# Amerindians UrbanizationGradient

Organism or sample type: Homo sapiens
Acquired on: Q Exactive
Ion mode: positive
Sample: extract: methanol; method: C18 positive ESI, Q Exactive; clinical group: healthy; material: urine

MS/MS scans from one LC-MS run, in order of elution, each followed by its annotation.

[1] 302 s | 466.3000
strong (>30%): 325.2734 [C20H37O3+ loss of C6H7NOS] 126.0221 [C2H8NO3S+] 466.2962 [C26H44NO4S+ precursor]
medium (5-30%): 95.0858 [C7H11+] 81.0702 [C6H9+] 341.2852 [C24H37O+ loss of C2H7NO3S] 69.0704 [C5H9+] 135.1170 [C10H15+] 121.1013 [C9H13+] 109.1012 [C8H13+] 83.0858 [C6H11+] 107.0858 [C8H11+] 323.2722 [C24H35+ loss of C2H9NO4S] 208.0641 [C7H14NO4S+] 67.0547 [C5H7+] 149.1325 [C11H17+] 97.1015 [C7H13+] 93.0703 [C7H9+]
weak (<5%): 163.1486 [C12H19+] 189.1640 [C14H21+] 71.0862 [C5H11+] 57.0706 [C4H9+] 213.1641 [C16H21+] 145.1013 [C11H13+] 326.2835 203.1780 96.9211 222.0815
What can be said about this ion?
Ion formula C26H44NO4S+; adduct and structure open.

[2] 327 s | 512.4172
strong (>30%): 89.0599 [C4H9O2+] 133.0860 [C6H13O3+] 59.0497 327.2014 [C14H31O8+ loss of C12H27N]
medium (5-30%): 177.1121 [C8H17O4+] 71.0859 [C5H11+] 117.0912 [C6H13O2+] 57.0704 [C4H9+] 85.1013 [C6H13+]
weak (<5%): 73.0287 239.1487 [C10H23O6+] 175.1327 57.0340 87.0442 [C4H7O2+] 283.1740 [C12H27O7+] 242.2844 221.1387 [C10H21O5+] 495.3931 83.0858 [C6H11+] 99.1168 [C7H15+] 73.0652 [C4H9O+] 204.0876
Identity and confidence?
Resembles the [M+NH4]+ spectrum of Polidocanol (CCCCCCCCCCCCOCCOCCOCCOCCOCCOCCOCCOCCOCCO, m/z 600.4681); the precursor differs by -C4H8O2. 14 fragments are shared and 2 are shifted. Likely C26H54O8, observed as [M+NH4]+. Treat the relationship as a lead only.

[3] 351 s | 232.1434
strong (>30%): 113.1074 [C6H13N2+ loss of C7H5NO] 111.0918 [C6H11N2+ loss of C7H7NO] 98.0841 85.0287 56.0501 [C3H6N+ loss of C10H12N2O]
medium (5-30%): 232.1474 [C13H18N3O+ precursor] 72.0811 [C4H10N+ loss of C9H8N2O] 58.0657 [C3H8N+ loss of C10H10N2O] 97.0760 [C5H9N2+ loss of C8H9NO] 70.0656 [C4H8N+ loss of C9H10N2O] 83.0605 [C4H7N2+ loss of C9H11NO] 174.1281 214.0980 123.9723 167.9627 204.1140 159.0918 [C10H11N2+ loss of C3H7NO] 99.0920 [C5H11N2+ loss of C8H7NO] 104.0496 173.0820 187.0865 [C11H11N2O+ loss of C2H7N] 146.0605 [C9H8NO+ loss of C4H10N2]
weak (<5%): 84.0810 [C5H10N+ loss of C8H8N2O] 106.0652 [C7H8N+ loss of C6H10N2O] 127.0948 118.0652 [C8H8N+ loss of C5H10N2O] 177.1031 [C10H13N2O+ loss of C3H5N] 132.9641
Annotation?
Tentative: Aminopyrine (C13H17N3O, [M+H]+), Cc1c(N(C)C)c(=O)n(-c2ccccc2)n1C, or a close isomer.

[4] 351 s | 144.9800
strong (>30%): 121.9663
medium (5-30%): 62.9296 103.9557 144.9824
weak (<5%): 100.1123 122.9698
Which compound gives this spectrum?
No annotation.

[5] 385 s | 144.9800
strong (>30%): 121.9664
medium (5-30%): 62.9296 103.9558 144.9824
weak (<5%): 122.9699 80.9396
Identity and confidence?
Unassigned.

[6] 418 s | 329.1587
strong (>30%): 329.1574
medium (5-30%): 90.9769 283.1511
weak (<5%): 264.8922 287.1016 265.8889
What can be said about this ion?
No confident match or formula.

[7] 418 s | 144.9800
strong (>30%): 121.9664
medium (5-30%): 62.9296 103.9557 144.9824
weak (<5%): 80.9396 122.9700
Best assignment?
Unknown.

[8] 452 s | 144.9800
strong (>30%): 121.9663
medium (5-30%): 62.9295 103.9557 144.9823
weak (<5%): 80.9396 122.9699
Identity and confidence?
No confident match or formula.

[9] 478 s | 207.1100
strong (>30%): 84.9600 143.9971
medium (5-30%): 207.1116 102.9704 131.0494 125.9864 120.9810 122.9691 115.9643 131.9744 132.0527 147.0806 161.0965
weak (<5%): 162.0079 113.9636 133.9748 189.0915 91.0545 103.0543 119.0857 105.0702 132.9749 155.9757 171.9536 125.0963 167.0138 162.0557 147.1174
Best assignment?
Unknown.

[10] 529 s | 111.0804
strong (>30%): 55.0548 [C4H7+ loss of C3H4O] 83.0494 [C5H7O+ loss of C2H4] 111.0807 [C7H11O+ precursor] 55.0185 [C3H3O+ loss of C4H8]
medium (5-30%): 69.0703 [C5H9+ loss of C2H2O] 69.0339 [C4H5O+ loss of C3H6] 67.0547 [C5H7+ loss of C2H4O] 93.0702 [C7H9+ loss of H2O] 70.0531 83.0858 [C6H11+ loss of CO] 88.0043 95.0126 97.0098 87.0042 65.0390 [C5H5+ loss of C2H6O] 57.0341 [C3H5O+ loss of C4H6] 95.0494 [C6H7O+ loss of CH4] 70.9421 93.0338 91.0543 83.0606 88.9526 69.0451 71.0370 67.9353 84.0811
weak (<5%): 68.0581 68.0500
What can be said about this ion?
Ion formula C7H11O+; adduct and structure open.

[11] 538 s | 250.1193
strong (>30%): 93.0574 [C6H7N+•] 209.1176 165.1024 [C9H13N2O+ loss of C3H3NO2] 208.1082 [C10H14N3O2+ loss of C2H2O] 92.0497 [C6H6N+ loss of C6H10N2O3]
medium (5-30%): 123.0919 [C7H11N2+ loss of C5H5NO3] 58.0293 [C2H4NO+ loss of C10H12N2O2] 120.0446 [C7H6NO+ loss of C5H10N2O2] 137.0602 [C8H9O2+ loss of C4H7N3O] 91.0544 [C7H7+ loss of C5H9N3O3] 157.0496 233.1170 [C12H15N3O2+•] 84.0446 [C4H6NO+ loss of C8H10N2O2] 94.0654 [C6H8N+ loss of C6H8N2O3] 153.0549 [C8H9O3+ loss of C4H7N3] 74.0602 [C3H8NO+ loss of C9H8N2O2] 130.0500 [C5H8NO3+ loss of C7H8N2] 102.0553 [C4H8NO2+ loss of C8H8N2O] 92.0577 81.0702 [C6H9+ loss of C6H7N3O3] 95.0857 [C7H11+ loss of C5H5N3O3] 139.0026 107.0858 [C8H11+ loss of C4H5N3O3] 121.1013 [C9H13+ loss of C3H3N3O3] 205.1228 215.1075 129.0653 [C5H9N2O2+ loss of C7H7NO] 147.0922 [C9H11N2+ loss of C3H5NO3]
Identity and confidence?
Likely formula C12H15N3O3 ([M+H]+, ion C12H16N3O3+).
